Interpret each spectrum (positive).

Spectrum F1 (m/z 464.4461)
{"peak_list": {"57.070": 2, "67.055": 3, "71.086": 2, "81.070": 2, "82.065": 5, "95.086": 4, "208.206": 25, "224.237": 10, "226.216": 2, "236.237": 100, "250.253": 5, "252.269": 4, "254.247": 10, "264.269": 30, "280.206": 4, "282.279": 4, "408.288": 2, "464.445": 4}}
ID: ceramide; Cer 30:1;O2; C30H59NO3; [M+H-H2O]+. Observed at 9.5 min.
Peak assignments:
  464.445 precursor
  264.269 C18H34N+
  254.247 C16H32NO+
  250.253 C17H32N+
  236.237 C16H30N+
  224.237 C15H30N+
  208.206 C14H26N+
  82.065 C5H8N+

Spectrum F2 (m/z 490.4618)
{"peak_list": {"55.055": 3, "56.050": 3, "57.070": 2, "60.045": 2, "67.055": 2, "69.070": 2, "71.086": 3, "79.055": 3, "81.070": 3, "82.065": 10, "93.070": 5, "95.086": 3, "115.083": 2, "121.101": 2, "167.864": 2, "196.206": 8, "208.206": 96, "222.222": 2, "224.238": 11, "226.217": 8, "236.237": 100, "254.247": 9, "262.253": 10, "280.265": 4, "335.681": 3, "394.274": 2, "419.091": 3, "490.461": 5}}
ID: C32H60NO2+; most likely C32H61NO3 as [M+H-H2O]+. No structure assigned. Class: Sphingolipids. Observed at 9.6 min.
Peak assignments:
  490.461 precursor
  262.253 C18H32N+
  254.247 C16H32NO+
  236.237 C16H30N+
  226.217 C14H28NO+
  224.238 C15H30N+
  208.206 C14H26N+
  196.206 C13H26N+
  93.070 C7H9+
  82.065 C5H8N+

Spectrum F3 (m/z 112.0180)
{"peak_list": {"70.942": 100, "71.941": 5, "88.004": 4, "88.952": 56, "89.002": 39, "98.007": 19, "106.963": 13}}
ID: Unassigned. Observed at 12.0 min.

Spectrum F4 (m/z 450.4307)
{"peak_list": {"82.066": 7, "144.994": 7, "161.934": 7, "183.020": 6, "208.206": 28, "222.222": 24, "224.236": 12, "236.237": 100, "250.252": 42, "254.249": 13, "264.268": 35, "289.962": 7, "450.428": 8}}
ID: ceramide; Cer 29:1;O2; C29H57NO3; [M+H-H2O]+. Observed at 9.3 min.
Peak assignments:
  450.428 precursor
  264.268 C18H34N+
  250.252 C17H32N+
  236.237 C16H30N+
  224.236 C15H30N+
  222.222 C15H28N+
  208.206 C14H26N+
  82.066 C5H8N+

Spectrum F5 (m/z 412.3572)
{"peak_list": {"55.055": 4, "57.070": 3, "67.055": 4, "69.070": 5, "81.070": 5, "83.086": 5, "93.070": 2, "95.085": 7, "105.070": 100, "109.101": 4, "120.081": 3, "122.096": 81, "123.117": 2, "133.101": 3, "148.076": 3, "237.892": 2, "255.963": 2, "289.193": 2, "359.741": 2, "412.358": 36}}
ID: The ion is C28H46NO+. Class: Fatty Acyls. Observed at 9.0 min.
Peak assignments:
  412.358 precursor
  122.096 C8H12N+
  109.101 C8H13+
  105.070 C8H9+
  95.085 C7H11+
  83.086 C6H11+
  81.070 C6H9+
  69.070 C5H9+

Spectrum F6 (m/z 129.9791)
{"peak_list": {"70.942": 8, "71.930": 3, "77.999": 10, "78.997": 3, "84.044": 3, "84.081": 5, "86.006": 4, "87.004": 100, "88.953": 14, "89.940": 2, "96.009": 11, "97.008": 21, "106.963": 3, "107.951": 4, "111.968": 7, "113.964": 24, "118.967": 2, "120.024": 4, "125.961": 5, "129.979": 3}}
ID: Unassigned. Observed at 12.2 min.

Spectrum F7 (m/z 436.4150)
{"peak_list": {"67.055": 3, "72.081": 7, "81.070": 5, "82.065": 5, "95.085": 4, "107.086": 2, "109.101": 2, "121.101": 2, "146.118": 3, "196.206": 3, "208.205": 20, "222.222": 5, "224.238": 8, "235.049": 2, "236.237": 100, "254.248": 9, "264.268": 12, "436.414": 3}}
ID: The ion is C28H54NO2+. Observed at 9.1 min.
Peak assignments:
  436.414 precursor
  264.268 C18H34N+
  254.248 C16H32NO+
  236.237 C16H30N+
  224.238 C15H30N+
  222.222 C15H28N+
  208.205 C14H26N+
  95.085 C7H11+
  82.065 C5H8N+
  81.070 C6H9+
  72.081 C4H10N+

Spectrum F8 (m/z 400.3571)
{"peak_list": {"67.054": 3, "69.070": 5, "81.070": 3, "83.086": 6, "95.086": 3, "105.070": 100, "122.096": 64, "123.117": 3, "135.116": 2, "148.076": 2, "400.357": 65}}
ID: C27H46NO+; most likely C27H45NO as [M+H]+. No structure assigned. Observed at 9.1 min.
Peak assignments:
  400.357 precursor
  122.096 C8H12N+
  105.070 C8H9+
  83.086 C6H11+
  69.070 C5H9+

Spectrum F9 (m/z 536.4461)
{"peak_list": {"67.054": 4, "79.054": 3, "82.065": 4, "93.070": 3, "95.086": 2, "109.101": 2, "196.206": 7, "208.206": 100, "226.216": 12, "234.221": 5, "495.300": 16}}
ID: The ion is C36H58NO2+. Class: Fatty Acyls. Observed at 9.1 min.
Peak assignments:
  234.221 C16H28N+
  226.216 C14H28NO+
  208.206 C14H26N+
  196.206 C13H26N+
  82.065 C5H8N+

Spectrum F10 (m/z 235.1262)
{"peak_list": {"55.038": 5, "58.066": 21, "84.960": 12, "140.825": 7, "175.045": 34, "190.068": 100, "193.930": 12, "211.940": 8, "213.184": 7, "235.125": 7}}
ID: C13H19N2S+; most likely C13H18N2S as [M+H]+. No structure assigned. Class: Indoles and derivatives. Observed at 12.2 min.
Peak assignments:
  235.125 precursor
  190.068 C11H12NS+ loss of C2H7N
  175.045 C10H9NS+•
  58.066 C3H8N+
Ranked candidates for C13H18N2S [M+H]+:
  0.26 5-MeS-DMT, CSc1ccc2[nH]cc(CCN(C)C)c2c1
  0.07 CSc1[nH]c2ccccc2c1CCN(C)C (in silico)
  0.05 N,N-dimethyl-2-(4-methylsulfanyl-1H-indol-3-yl)ethanamine, CSc1cccc2[nH]cc(CCN(C)C)c12
  0.62 not listed

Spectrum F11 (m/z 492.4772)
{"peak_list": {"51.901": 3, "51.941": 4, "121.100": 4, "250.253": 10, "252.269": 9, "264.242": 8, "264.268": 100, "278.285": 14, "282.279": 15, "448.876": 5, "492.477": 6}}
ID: [M+H-H2O]+ of Cer 18:1;O2/14:0, C32H63NO3 (rule-based lipid annotation). Observed at 10.0 min.
Peak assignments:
  492.477 precursor
  282.279 C18H36NO+
  278.285 C19H36N+
  264.268 C18H34N+
  252.269 C17H34N+
  250.253 C17H32N+
  121.100 C9H13+

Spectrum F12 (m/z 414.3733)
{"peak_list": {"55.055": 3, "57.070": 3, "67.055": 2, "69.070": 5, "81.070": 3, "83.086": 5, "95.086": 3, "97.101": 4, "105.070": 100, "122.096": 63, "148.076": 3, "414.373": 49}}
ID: C28H48NO+; most likely C28H47NO as [M+H]+. No structure assigned. Class: Fatty Acyls. Observed at 9.3 min.
Peak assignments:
  414.373 precursor
  122.096 C8H12N+
  105.070 C8H9+
  83.086 C6H11+
  69.070 C5H9+

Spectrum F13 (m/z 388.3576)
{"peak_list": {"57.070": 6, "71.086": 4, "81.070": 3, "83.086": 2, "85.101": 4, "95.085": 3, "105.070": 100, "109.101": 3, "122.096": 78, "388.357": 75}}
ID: C26H45NO, [M+H]+, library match (level 2). SMILES CCCCCCCCCCCCCCCCCC(=O)NCCc1ccccc1 Chain isomers are possible. Observed at 9.2 min.
Peak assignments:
  388.357 precursor
  122.096 C8H12N+
  109.101 C8H13+
  105.070 C8H9+
  95.085 C7H11+
  85.101 C6H13+
  83.086 C6H11+
  81.070 C6H9+
  71.086 C5H11+
  57.070 C4H9+

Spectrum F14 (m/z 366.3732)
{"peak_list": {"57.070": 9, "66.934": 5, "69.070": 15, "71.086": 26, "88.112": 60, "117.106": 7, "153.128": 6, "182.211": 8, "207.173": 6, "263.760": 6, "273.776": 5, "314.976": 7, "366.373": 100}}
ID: The ion is C24H48NO+. Observed at 9.2 min.
Peak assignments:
  366.373 precursor
  153.128 C10H17O+
  88.112 C5H14N+
  71.086 C5H11+
  69.070 C5H9+
  57.070 C4H9+

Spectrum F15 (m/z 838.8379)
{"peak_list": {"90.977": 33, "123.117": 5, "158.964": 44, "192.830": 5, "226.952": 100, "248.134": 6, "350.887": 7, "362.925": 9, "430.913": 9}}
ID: No confident match or formula. Observed at 11.9 min.

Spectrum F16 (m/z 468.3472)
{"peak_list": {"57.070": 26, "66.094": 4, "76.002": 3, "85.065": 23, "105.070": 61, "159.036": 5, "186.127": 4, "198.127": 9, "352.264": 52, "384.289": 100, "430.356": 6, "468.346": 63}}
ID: Tentative composition C30H46NO3+. Observed at 9.1 min.
Peak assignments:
  468.346 precursor
  384.289 C25H38NO2+ loss of C5H8O
  352.264 C24H34NO+
  198.127 C14H16N+
  105.070 C8H9+
  85.065 C5H9O+
  57.070 C4H9+

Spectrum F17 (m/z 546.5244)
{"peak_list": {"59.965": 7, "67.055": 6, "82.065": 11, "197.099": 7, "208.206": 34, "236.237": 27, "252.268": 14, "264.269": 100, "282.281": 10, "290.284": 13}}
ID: Level 3: Cer 36:2;O2 | C36H69NO3 | [M+H-H2O]+. Observed at 10.7 min.
Peak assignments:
  290.284 C20H36N+
  264.269 C18H34N+
  252.268 C17H34N+
  236.237 C16H30N+
  208.206 C14H26N+
  82.065 C5H8N+
  67.055 C5H7+

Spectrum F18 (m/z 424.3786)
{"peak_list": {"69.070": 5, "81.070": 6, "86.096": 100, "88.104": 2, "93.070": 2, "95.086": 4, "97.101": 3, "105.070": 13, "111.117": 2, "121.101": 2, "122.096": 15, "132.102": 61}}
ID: C26H50NO3+; most likely C26H49NO3 as [M+H]+. No structure assigned. Observed at 8.9 min.
Peak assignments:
  132.102 C6H14NO2+
  122.096 C8H12N+
  105.070 C8H9+
  95.086 C7H11+
  86.096 C5H12N+
  81.070 C6H9+
  69.070 C5H9+

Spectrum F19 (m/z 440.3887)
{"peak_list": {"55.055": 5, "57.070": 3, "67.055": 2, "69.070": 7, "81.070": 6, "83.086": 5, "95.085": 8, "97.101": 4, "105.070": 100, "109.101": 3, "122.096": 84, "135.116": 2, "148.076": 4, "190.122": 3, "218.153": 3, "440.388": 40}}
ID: C30H50NO+; most likely C30H49NO as [M+H]+. No structure assigned. Observed at 9.4 min.
Peak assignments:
  440.388 precursor
  122.096 C8H12N+
  105.070 C8H9+
  95.085 C7H11+
  83.086 C6H11+
  81.070 C6H9+
  69.070 C5H9+
  55.055 C4H7+

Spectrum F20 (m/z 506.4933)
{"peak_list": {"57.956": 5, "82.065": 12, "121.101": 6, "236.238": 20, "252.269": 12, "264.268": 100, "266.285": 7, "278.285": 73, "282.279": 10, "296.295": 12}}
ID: Cer 33:1;O2, C33H65NO3, [M+H-H2O]+; ceramide by its class-specific fragments. Observed at 10.2 min.
Peak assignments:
  296.295 C19H38NO+
  282.279 C18H36NO+
  278.285 C19H36N+
  266.285 C18H36N+
  264.268 C18H34N+
  252.269 C17H34N+
  236.238 C16H30N+
  121.101 C9H13+
  82.065 C5H8N+

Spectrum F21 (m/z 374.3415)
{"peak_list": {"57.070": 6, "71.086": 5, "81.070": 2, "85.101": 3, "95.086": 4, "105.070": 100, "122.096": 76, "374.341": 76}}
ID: C25H44NO+; most likely C25H43NO as [M+H]+. No structure assigned. Class: Fatty Acyls. Observed at 9.0 min.
Peak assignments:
  374.341 precursor
  122.096 C8H12N+
  105.070 C8H9+
  71.086 C5H11+
  57.070 C4H9+

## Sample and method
Source given for the study: environmental samples
MS platform: Q Exactive
Preparation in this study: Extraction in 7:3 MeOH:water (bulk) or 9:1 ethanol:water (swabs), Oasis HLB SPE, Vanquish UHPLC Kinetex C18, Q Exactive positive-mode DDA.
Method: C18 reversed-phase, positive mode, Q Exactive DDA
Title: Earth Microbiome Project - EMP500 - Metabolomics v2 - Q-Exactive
